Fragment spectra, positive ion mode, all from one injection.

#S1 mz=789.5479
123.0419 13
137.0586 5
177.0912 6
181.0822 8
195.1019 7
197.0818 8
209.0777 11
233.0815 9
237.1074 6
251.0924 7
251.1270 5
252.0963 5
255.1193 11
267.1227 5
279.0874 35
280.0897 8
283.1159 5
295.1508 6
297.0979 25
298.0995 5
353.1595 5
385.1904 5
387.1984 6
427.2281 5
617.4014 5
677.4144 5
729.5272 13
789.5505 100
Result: No confident match or formula. Elutes at 8.4 min.

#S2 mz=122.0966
77.0411 5
79.0551 15 C6H7+ (C2H5N lost)
81.0705 3 C6H9+ (C2H3N lost)
95.0505 6
103.0548 2
105.0458 5
106.0656 23 C7H8N+ (CH4 lost)
107.0732 19 C7H9N+•
108.0763 4
120.0803 9
122.0967 100 C8H12N+ precursor
Result: C8H12N+; most likely C8H11N as [M+H]+. No structure assigned. Class: Pyridines and derivatives. Estimated probability 1.00. Elutes at 8.5 min.
Structure candidates for C8H11N [M+H]+, most likely first: 0.38 2,4,6-Trimethylpyridine, Cc1cc(C)nc(C)c1; 0.04 2,3,6-trimethylpyridine, Cc1ccc(C)c(C)n1; 0.58 something else

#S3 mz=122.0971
77.0390 8 C6H5+ (C2H7N lost)
79.0547 15 C6H7+ (C2H5N lost)
81.0706 9 C6H9+ (C2H3N lost)
95.0508 3
105.0461 6
106.0665 22
107.0730 30 C7H9N+•
108.0760 4
120.0820 13
122.0974 100 C8H12N+ precursor
Result: C8H12N+; most likely C8H11N as [M+H]+. No structure assigned. Class: Pyridines and derivatives. Estimated probability 1.00. Elutes at 8.5 min.
Structure candidates for C8H11N [M+H]+, most likely first: 0.38 2,4,6-Trimethylpyridine, Cc1cc(C)nc(C)c1; 0.04 2,3,6-trimethylpyridine, Cc1ccc(C)c(C)n1; 0.58 something else

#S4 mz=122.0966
77.0393 6 C6H5+ (C2H7N lost)
79.0553 17 C6H7+ (C2H5N lost)
80.0537 3
81.0708 4 C6H9+ (C2H3N lost)
83.0631 1
92.0508 1
94.0652 1 C6H8N+ (C2H4 lost)
95.0503 7
105.0448 5
106.0658 28 C7H8N+ (CH4 lost)
107.0726 21 C7H9N+•
108.0763 3
120.0804 11
122.0962 100 C8H12N+ precursor
Result: Composition C8H12N+; not identified further. Estimated probability 0.92. Elutes at 9.0 min.

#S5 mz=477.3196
107.0489 2
125.0604 16 C7H9O2+
126.0630 2
135.0444 10 C8H7O2+
153.0554 58 C8H9O3+
154.0586 6
171.0659 52 C8H11O4+
172.0690 6
253.0682 3 C10H14NaO6+
305.1737 12 C16H26NaO4+
306.1781 2
365.1945 25 C18H30NaO6+
366.1986 4
417.2994 13 C24H42NaO4+ (C2H4O2 lost)
418.3039 5
474.3571 2
475.3502 2
475.4143 2
477.3199 100 C26H46NaO6+ precursor
Result: C26H46NaO6+; most likely C26H46O6 as [M+Na]+. No structure assigned. Estimated probability 0.90. Elutes at 6.7 min.
Structure candidates for C26H46O6 [M+Na]+, most likely first: 0.06 CCCCC(CC)COC(=O)C1CCC(OC(C)=O)CC1C(=O)OCC(CC)CCCC (in silico); 0.04 CCCCC(CC)COC(=O)C1CC(OC(C)=O)CC(C(=O)OCC(CC)CCCC)C1 (in silico); 0.90 something else

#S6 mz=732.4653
123.0419 9
137.0581 6
153.0555 4 C8H9O3+
179.0691 4
181.0822 6
184.0734 24 C5H15NO4P+
195.0977 5
197.0779 7
209.0760 4
237.1095 5
253.1072 4 C13H17O5+
255.1188 9 C20H15+
277.1051 6 C8H22O8P+
279.1223 10 C15H19O5+
279.1555 4
281.1376 3 C15H21O5+
329.1566 7
351.1758 4 C26H23O+
385.1849 4
399.1977 4 C27H27O3+
403.1923 4
477.3198 41
478.3225 10
672.4461 5
676.4042 5
729.5174 4
730.4530 17
732.4658 100 C41H67NO8P+ precursor
Result: Formula only (level 4): ion C41H67NO8P+; adduct uncertain. Elutes at 6.7 min.

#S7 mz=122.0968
77.0402 2
79.0550 13 C6H7+ (C2H5N lost)
81.0699 4 C6H9+ (C2H3N lost)
91.0515 2
95.0495 3
105.0432 4
106.0645 16 C7H8N+ (CH4 lost)
107.0731 19 C7H9N+•
108.0757 3
120.0811 6
122.0967 100 C8H12N+ precursor
Result: C8H12N+; most likely C8H11N as [M+H]+. No structure assigned. Class: Pyridines and derivatives. Estimated probability 1.00. Elutes at 8.4 min.
Structure candidates for C8H11N [M+H]+, most likely first: 0.38 2,4,6-Trimethylpyridine, Cc1cc(C)nc(C)c1; 0.04 2,3,6-trimethylpyridine, Cc1ccc(C)c(C)n1; 0.58 something else

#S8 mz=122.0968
77.0389 7 C6H5+ (C2H7N lost)
79.0563 17
80.0595 2
81.0700 4 C6H9+ (C2H3N lost)
94.0657 2 C6H8N+ (C2H4 lost)
95.0521 2
105.0460 6
106.0659 25 C7H8N+ (CH4 lost)
107.0732 25 C7H9N+•
108.0786 7
120.0822 11
122.0962 100 C8H12N+ precursor
Result: C8H12N+; most likely C8H11N as [M+H]+. No structure assigned. Class: Pyridines and derivatives. Estimated probability 1.00. Elutes at 7.0 min.
Structure candidates for C8H11N [M+H]+, most likely first: 0.38 2,4,6-Trimethylpyridine, Cc1cc(C)nc(C)c1; 0.04 2,3,6-trimethylpyridine, Cc1ccc(C)c(C)n1; 0.58 something else

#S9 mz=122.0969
77.0395 6 C6H5+ (C2H7N lost)
79.0551 23 C6H7+ (C2H5N lost)
81.0723 2
91.0436 2
92.0492 4 C6H6N+ (C2H6 lost)
95.0491 4
105.0469 5
106.0651 26 C7H8N+ (CH4 lost)
107.0725 15 C7H9N+•
108.0762 4
120.0804 16
122.0974 100 C8H12N+ precursor
Result: C8H12N+; most likely C8H11N as [M+H]+. No structure assigned. Class: Pyridines and derivatives. Estimated probability 1.00. Elutes at 7.2 min.
Structure candidates for C8H11N [M+H]+, most likely first: 0.38 2,4,6-Trimethylpyridine, Cc1cc(C)nc(C)c1; 0.04 2,3,6-trimethylpyridine, Cc1ccc(C)c(C)n1; 0.58 something else

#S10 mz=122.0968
77.0410 5
78.0441 1
79.0553 11 C6H7+ (C2H5N lost)
80.0626 1
81.0706 3 C6H9+ (C2H3N lost)
82.0676 1
94.0664 2
95.0511 3
105.0453 5
106.0656 25 C7H8N+ (CH4 lost)
107.0725 19 C7H9N+•
120.0811 9
122.0964 100 C8H12N+ precursor
Result: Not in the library, but it fragments like 3,5-Dimethylpyridine (Cc1cncc(C)c1) offset by +14.0157 = +CH2. Formula C8H11N, [M+H]+. Most simply one more CH2 (methylated form or homolog), position undetermined. Treat the relationship as a lead only. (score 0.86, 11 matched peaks). Elutes at 9.1 min.

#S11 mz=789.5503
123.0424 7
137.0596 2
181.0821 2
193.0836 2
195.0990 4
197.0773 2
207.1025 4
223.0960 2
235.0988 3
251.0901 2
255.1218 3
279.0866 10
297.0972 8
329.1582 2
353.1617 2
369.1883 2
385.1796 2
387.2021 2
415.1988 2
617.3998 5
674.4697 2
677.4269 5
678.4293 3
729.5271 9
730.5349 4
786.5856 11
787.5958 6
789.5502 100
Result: No annotation. Elutes at 8.3 min.

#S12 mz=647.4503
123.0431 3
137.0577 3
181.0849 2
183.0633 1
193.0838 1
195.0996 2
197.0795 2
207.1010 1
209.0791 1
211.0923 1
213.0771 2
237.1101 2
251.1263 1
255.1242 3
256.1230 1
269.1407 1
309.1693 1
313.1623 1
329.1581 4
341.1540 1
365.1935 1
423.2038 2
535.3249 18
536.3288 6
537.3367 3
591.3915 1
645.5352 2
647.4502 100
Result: Unknown. Elutes at 7.6 min.

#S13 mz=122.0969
77.0393 5 C6H5+ (C2H7N lost)
78.0360 4
79.0558 14
80.0590 5
92.0505 3 C6H6N+ (C2H6 lost)
106.0660 31 C7H8N+ (CH4 lost)
107.0735 29 C7H9N+•
120.0811 15
122.0974 100 C8H12N+ precursor
Result: C8H12N+; most likely C8H11N as [M+H]+. No structure assigned. Estimated probability 0.87. Elutes at 7.0 min.
Structure candidates for C8H11N [M+H]+, most likely first: 0.21 2,4,6-Trimethylpyridine, Cc1cc(C)nc(C)c1; 0.04 3,5-Xylidine, Cc1cc(C)cc(N)c1; 0.03 2,3-Xylidine, Cc1cccc(N)c1C; 0.03 2,4-Dimethylaniline, Cc1ccc(N)c(C)c1; 0.69 something else

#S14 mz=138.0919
80.0475 3
94.0653 15 C6H8N+ (C2H4O lost)
95.0526 2
95.0728 12
96.0832 6
105.0437 3
108.0813 24 C7H10N+ (CH2O lost)
110.0971 3 C7H12N+ (CO lost)
120.0801 4
121.0889 24 C8H11N+•
122.0930 3
123.0670 6
136.0756 3
136.1146 6
138.0916 100 C8H12NO+ precursor
Result: C8H12NO+; most likely C8H11NO as [M+H]+. No structure assigned. Estimated probability 0.91. Elutes at 9.1 min.

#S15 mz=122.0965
77.0398 4
79.0545 15 C6H7+ (C2H5N lost)
80.0584 3
81.0714 4
105.0445 5
106.0653 22 C7H8N+ (CH4 lost)
107.0730 20 C7H9N+•
108.0788 3
120.0821 15
122.0966 100 C8H12N+ precursor
Result: C8H12N+; most likely C8H11N as [M+H]+. No structure assigned. Class: Pyridines and derivatives. Estimated probability 1.00. Elutes at 7.9 min.
Structure candidates for C8H11N [M+H]+, most likely first: 0.38 2,4,6-Trimethylpyridine, Cc1cc(C)nc(C)c1; 0.04 2,3,6-trimethylpyridine, Cc1ccc(C)c(C)n1; 0.58 something else

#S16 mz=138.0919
94.0662 14 C6H8N+ (C2H4O lost)
95.0733 14
96.0786 5
106.0673 4
108.0808 12 C7H10N+ (CH2O lost)
109.0869 6
110.0959 5 C7H12N+ (CO lost)
120.0837 3
121.0892 40 C8H11N+•
122.0617 6
122.0929 3
123.0697 5
136.1129 10
138.0924 100 C8H12NO+ precursor
Result: C8H12NO+; most likely C8H11NO as [M+H]+. No structure assigned. Estimated probability 0.91. Elutes at 9.2 min.

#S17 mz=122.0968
77.0410 4
79.0550 18 C6H7+ (C2H5N lost)
81.0697 3 C6H9+ (C2H3N lost)
91.0413 2
95.0507 3
105.0450 7
105.0704 2 C8H9+ (NH3 lost)
106.0657 25 C7H8N+ (CH4 lost)
107.0730 24 C7H9N+•
120.0806 13
122.0970 100 C8H12N+ precursor
Result: C8H12N+; most likely C8H11N as [M+H]+. No structure assigned. Estimated probability 0.89. Elutes at 7.2 min.
Structure candidates for C8H11N [M+H]+, most likely first: 0.21 2,4,6-Trimethylpyridine, Cc1cc(C)nc(C)c1; 0.04 3,5-Xylidine, Cc1cc(C)cc(N)c1; 0.03 2,3-Xylidine, Cc1cccc(N)c1C; 0.03 2,4-Dimethylaniline, Cc1ccc(N)c(C)c1; 0.69 something else

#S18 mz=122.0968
77.0399 7
78.0330 2
79.0546 17 C6H7+ (C2H5N lost)
81.0696 4 C6H9+ (C2H3N lost)
94.0660 2 C6H8N+ (C2H4 lost)
95.0493 5
105.0430 3
106.0662 23 C7H8N+ (CH4 lost)
107.0731 20 C7H9N+•
108.0752 3
120.0807 9
122.0967 100 C8H12N+ precursor
Result: C8H12N+; most likely C8H11N as [M+H]+. No structure assigned. Estimated probability 0.89. Elutes at 6.9 min.
Structure candidates for C8H11N [M+H]+, most likely first: 0.21 2,4,6-Trimethylpyridine, Cc1cc(C)nc(C)c1; 0.04 3,5-Xylidine, Cc1cc(C)cc(N)c1; 0.03 2,3-Xylidine, Cc1cccc(N)c1C; 0.03 2,4-Dimethylaniline, Cc1ccc(N)c(C)c1; 0.69 something else

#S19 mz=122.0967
77.0389 7 C6H5+ (C2H7N lost)
78.0423 2
79.0565 13
80.0498 3 C5H6N+ (C3H6 lost)
105.0447 6
106.0648 25 C7H8N+ (CH4 lost)
107.0729 17 C7H9N+•
120.0814 15
122.0966 100 C8H12N+ precursor
Result: Composition C8H12N+; not identified further. Estimated probability 1.00. Elutes at 7.9 min.

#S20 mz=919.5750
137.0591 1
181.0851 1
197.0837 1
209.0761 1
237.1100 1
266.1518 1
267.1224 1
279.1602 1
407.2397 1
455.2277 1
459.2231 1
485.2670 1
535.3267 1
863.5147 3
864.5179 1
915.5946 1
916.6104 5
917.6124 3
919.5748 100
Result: No annotation. Elutes at 7.5 min.

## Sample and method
Acquired on: impact HD
Preparation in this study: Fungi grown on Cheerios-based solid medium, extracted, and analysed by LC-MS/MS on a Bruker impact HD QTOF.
Run type: medium control
Medium: Cheerios-based medium
Material: fungal culture extract
Title: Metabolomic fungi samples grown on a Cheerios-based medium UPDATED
Tags: Metabolomic, fungi, Microbes, Cheerios
